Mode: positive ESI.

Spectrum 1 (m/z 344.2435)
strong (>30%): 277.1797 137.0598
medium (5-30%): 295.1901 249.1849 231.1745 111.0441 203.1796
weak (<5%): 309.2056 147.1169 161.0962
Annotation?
Peaks explained: 295.1901 C17H27O4+, 277.1797 C17H25O3+, 249.1849 C16H25O2+, 231.1745 C16H23O+, 137.0598 C8H9O2+, 111.0441 C6H7O2+. Composition C18H34NO5+; not identified further. Estimated probability 1.00. Eluted at 10.0 min.

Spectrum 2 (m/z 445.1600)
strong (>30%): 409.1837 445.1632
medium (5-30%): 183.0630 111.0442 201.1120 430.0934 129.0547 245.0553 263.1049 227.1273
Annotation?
C19H31ClNaO8+; most likely C19H31ClO8 as [M+Na]+. No structure assigned. Estimated probability 0.90. Eluted at 10.0 min.

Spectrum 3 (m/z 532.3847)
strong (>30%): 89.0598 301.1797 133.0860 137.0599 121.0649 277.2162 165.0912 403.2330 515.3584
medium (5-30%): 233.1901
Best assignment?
Composition C28H54NO8+; not identified further. Class: Benzene and substituted derivatives. Estimated probability 0.99. Eluted at 10.4 min.

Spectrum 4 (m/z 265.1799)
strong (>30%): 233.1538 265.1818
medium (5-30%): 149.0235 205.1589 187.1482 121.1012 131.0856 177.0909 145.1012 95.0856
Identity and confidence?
C16H25O3+; most likely C16H24O3 as [M+H]+. No structure assigned. Estimated probability 0.88. Eluted at 10.2 min.

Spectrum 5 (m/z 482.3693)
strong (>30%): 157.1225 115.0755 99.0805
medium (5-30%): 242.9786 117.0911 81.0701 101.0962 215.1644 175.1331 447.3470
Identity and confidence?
C24H52NO8+; most likely C24H48O8 as [M+NH4]+. No structure assigned. Estimated probability 0.93. Eluted at 9.7 min.

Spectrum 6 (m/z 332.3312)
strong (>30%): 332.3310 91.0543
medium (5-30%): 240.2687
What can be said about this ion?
[M]+ of C23H42N: Benzyl-dimethyl-tetradecylammonium, CCCCCCCCCCCCCC[N+](C)(C)Cc1ccccc1, or an isomer much like it. Estimated probability 0.99. Eluted at 10.4 min.
Possible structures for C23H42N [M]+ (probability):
- Benzyl-dimethyl-tetradecylammonium, CCCCCCCCCCCCCC[N+](C)(C)Cc1ccccc1 0.99
- none of these 0.01

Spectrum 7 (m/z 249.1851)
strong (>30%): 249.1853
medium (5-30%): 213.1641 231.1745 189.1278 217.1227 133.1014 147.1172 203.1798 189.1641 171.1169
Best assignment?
Composition C16H25O2+; not identified further. Estimated probability 0.99. Eluted at 9.9 min.

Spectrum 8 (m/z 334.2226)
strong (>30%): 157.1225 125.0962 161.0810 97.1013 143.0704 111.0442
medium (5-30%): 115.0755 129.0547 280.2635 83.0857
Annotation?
C16H32NO6+; most likely C16H28O6 as [M+NH4]+. No structure assigned. Estimated probability 0.98. Eluted at 9.9 min.

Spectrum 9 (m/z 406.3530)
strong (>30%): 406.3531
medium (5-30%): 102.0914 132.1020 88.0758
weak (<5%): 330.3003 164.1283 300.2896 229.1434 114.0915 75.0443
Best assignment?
Main product ions: 132.1020 C6H14NO2+, 102.0914 C5H12NO+, 88.0758 C4H10NO+. Composition C22H48NO5+; not identified further. Estimated probability 0.99. Eluted at 9.8 min.

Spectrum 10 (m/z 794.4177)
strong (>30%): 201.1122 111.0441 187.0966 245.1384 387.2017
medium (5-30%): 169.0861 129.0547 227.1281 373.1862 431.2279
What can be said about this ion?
Peaks explained: 201.1122 C10H17O4+, 187.0966 C9H15O4+, 111.0441 C6H7O2+. C37H64NO17+; most likely C37H60O17 as [M+NH4]+. No structure assigned. Estimated probability 0.90. Eluted at 10.1 min.

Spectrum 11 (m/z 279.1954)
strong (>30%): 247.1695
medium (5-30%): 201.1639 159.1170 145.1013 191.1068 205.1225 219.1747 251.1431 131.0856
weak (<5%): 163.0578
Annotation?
Composition C17H27O3+; not identified further. Estimated probability 1.00. Eluted at 10.4 min.

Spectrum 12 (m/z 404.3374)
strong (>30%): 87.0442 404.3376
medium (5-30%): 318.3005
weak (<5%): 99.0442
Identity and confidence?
Fragments: 318.3005 C18H40NO3+, 87.0442 C4H7O2+. Tentative composition C22H46NO5+. Estimated probability 0.83. Eluted at 9.8 min.

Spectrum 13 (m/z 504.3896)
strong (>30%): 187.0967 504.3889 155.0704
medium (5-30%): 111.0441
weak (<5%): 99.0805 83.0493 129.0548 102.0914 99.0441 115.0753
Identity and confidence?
The ion is best explained as C27H54NO7+. Eluted at 10.0 min.

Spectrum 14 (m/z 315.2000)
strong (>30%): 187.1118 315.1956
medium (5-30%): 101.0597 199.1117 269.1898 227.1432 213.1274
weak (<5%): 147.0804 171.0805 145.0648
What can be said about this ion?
No annotation. Eluted at 10.1 min.

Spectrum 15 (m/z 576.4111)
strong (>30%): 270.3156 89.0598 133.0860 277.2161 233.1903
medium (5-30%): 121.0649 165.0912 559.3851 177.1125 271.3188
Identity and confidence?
Composition C30H58NO9+; not identified further. Estimated probability 1.00. Eluted at 10.4 min.

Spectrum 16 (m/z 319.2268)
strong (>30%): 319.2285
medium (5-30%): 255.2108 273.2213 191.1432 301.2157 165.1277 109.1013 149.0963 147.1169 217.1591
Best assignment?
Composition C20H31O3+; not identified further. Estimated probability 1.00. Eluted at 10.4 min.

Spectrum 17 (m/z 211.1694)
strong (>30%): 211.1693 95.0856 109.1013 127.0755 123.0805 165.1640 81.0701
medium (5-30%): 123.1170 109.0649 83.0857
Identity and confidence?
C13H23O2+; most likely C13H22O2 as [M+H]+. No structure assigned. Estimated probability 0.99. Eluted at 10.1 min.

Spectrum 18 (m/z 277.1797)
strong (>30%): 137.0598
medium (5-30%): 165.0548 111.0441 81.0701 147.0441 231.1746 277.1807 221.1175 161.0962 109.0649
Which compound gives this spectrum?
Composition C17H25O3+; not identified further. Estimated probability 1.00. Eluted at 10.0 min.

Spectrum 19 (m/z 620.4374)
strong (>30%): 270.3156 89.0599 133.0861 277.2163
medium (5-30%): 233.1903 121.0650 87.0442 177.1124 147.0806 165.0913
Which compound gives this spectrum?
Assigned ions: 277.2163 C18H29O2+, 270.3156 C18H40N+, 233.1903 C16H25O+, 133.0861 C6H13O3+, 121.0650 C8H9O+, 89.0599 C4H9O2+. Composition C32H62NO10+; not identified further. Estimated probability 1.00. Eluted at 10.4 min.

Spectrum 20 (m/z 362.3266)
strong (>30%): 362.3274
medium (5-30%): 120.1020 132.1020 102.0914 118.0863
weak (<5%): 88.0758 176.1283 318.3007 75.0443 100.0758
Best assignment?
Main product ions: 176.1283 C8H18NO3+, 132.1020 C6H14NO2+, 120.1020 C5H14NO2+, 118.0863 C5H12NO2+, 102.0914 C5H12NO+, 88.0758 C4H10NO+. Composition C20H44NO4+; not identified further. Estimated probability 1.00. Eluted at 9.8 min.

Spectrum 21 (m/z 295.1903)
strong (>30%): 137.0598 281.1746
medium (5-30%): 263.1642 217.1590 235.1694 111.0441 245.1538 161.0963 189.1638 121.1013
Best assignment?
Peaks explained: 281.1746 C16H25O4+, 137.0598 C8H9O2+. C17H27O4+; most likely C17H26O4 as [M+H]+. No structure assigned. Estimated probability 0.85. Eluted at 9.7 min.

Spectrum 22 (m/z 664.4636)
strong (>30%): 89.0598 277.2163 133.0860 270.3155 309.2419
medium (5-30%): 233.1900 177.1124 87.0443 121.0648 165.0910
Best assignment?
Assigned ions: 277.2163 C18H29O2+, 270.3155 C18H40N+, 133.0860 C6H13O3+, 89.0598 C4H9O2+. Composition C34H66NO11+; not identified further. Estimated probability 1.00. Eluted at 10.4 min.

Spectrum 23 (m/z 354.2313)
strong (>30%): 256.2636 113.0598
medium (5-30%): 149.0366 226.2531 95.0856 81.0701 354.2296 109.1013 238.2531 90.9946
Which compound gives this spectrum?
Peaks explained: 256.2636 C16H34NO+, 226.2531 C15H32N+, 113.0598 C6H9O2+, 95.0856 C7H11+. C16H36NO5S+; most likely C16H35NO5S as [M+H]+. No structure assigned. Estimated probability 0.94. Eluted at 9.7 min.

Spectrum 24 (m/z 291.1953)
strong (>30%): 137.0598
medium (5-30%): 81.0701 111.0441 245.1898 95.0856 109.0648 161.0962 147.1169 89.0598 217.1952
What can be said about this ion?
Peaks explained: 137.0598 C8H9O2+, 111.0441 C6H7O2+, 81.0701 C6H9+. Composition C18H27O3+; not identified further. Estimated probability 0.99. Eluted at 10.3 min.

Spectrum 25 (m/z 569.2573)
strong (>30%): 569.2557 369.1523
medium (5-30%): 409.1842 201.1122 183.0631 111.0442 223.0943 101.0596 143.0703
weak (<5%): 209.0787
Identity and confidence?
Peaks explained: 409.1842 C19H30NaO8+, 369.1523 C16H26NaO8+, 201.1122 C10H17O4+, 183.0631 C7H12NaO4+. C26H42NaO12+; most likely C26H42O12 as [M+Na]+. No structure assigned. Class: Carboxylic acids and derivatives. Estimated probability 0.98. Eluted at 10.0 min.

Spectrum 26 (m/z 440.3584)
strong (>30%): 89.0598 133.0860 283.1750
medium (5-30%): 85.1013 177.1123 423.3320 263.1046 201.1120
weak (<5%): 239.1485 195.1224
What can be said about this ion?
C22H50NO7+; most likely C22H46O7 as [M+NH4]+. No structure assigned. Estimated probability 0.98. Eluted at 10.3 min.
Possible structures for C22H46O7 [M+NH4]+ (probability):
- CCCCCCCCCCOCCOCCOCCOCCOCCOCCO 0.45
- CC(C)CCCCCCCOCCOCCOCCOCCOCCOCCO 0.06
- none of these 0.49

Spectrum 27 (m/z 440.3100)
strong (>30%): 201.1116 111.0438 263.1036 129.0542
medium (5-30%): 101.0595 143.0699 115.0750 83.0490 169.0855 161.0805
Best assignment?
No confident match or formula. Eluted at 10.0 min.

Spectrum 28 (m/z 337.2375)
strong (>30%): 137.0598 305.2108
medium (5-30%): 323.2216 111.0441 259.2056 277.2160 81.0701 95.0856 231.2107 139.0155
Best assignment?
C20H33O4+; most likely C20H32O4 as [M+H]+. No structure assigned. Estimated probability 0.91. Eluted at 10.5 min.

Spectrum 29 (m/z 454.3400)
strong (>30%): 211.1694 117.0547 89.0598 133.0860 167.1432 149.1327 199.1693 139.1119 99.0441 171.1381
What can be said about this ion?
C22H48NO8+; most likely C22H44O8 as [M+NH4]+. No structure assigned. Estimated probability 0.96. Eluted at 9.7 min.

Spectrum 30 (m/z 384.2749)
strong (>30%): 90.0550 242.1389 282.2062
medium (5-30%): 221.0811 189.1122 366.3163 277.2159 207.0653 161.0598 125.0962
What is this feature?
Fragment formulas: 282.2062 C16H28NO3+, 242.1389 C12H20NO4+, 90.0550 C3H8NO2+. C21H38NO5+; most likely C21H37NO5 as [M+H]+. No structure assigned. Estimated probability 0.83. Eluted at 10.2 min.

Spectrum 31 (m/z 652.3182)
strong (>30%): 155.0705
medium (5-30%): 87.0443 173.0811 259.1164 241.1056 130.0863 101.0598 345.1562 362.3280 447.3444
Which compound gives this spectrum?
Fragments: 173.0811 C8H13O4+, 155.0705 C8H11O3+, 87.0443 C4H7O2+. C29H50NO15+; most likely C29H46O15 as [M+NH4]+. No structure assigned. Estimated probability 0.94. Eluted at 9.7 min.

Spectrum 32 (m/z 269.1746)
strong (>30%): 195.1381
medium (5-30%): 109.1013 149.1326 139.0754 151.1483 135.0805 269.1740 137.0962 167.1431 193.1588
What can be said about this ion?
Main product ions: 195.1381 C12H19O2+, 109.1013 C8H13+. C15H25O4+; most likely C15H24O4 as [M+H]+. No structure assigned. Estimated probability 0.91. Eluted at 9.8 min.

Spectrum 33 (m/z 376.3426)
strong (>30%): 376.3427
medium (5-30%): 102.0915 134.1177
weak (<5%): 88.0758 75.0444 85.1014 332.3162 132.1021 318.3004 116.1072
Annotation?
Peaks explained: 134.1177 C6H16NO2+, 102.0915 C5H12NO+. C21H46NO4+; most likely C21H46NO4 as [M]+. No structure assigned. Estimated probability 0.96. Eluted at 9.9 min.
Possible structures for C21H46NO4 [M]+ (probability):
- CCCCCCCCCCCCOCC(O)C[N+](C)(CCO)CCCO (in silico) 0.15
- CCCCCCCCCCCCOCC(O)C[N+](CC)(CCO)CCO 0.04
- none of these 0.81

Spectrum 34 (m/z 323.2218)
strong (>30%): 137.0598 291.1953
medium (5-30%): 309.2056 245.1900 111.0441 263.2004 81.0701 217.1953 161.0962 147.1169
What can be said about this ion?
Peaks explained: 309.2056 C18H29O4+, 291.1953 C18H27O3+, 137.0598 C8H9O2+. Composition C19H31O4+; not identified further. Estimated probability 0.97. Eluted at 10.2 min.

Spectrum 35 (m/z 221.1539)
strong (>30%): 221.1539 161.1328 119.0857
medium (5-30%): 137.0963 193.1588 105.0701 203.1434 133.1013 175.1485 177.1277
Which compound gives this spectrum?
Assigned ions: 161.1328 C12H17+, 137.0963 C9H13O+, 119.0857 C9H11+. Composition C14H21O2+; not identified further. Estimated probability 1.00. Eluted at 9.9 min.

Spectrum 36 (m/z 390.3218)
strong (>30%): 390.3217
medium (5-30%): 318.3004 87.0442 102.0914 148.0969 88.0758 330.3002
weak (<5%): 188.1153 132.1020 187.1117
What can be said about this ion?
Composition C21H44NO5+; not identified further. Estimated probability 0.98. Eluted at 9.7 min.

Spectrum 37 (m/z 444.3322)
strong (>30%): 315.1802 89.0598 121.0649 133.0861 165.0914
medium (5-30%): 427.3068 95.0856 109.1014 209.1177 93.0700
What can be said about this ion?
Composition C24H46NO6+; not identified further. Estimated probability 1.00. Eluted at 10.4 min.

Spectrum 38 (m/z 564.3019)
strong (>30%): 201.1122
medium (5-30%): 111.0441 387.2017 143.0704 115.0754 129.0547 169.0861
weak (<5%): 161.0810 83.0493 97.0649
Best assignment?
Fragments: 387.2017 C19H31O8+, 201.1122 C10H17O4+, 111.0441 C6H7O2+. Composition C26H46NO12+; not identified further. Estimated probability 0.99. Eluted at 10.0 min.

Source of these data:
Source given for the study: environmental samples
Instrument: Q Exactive
Run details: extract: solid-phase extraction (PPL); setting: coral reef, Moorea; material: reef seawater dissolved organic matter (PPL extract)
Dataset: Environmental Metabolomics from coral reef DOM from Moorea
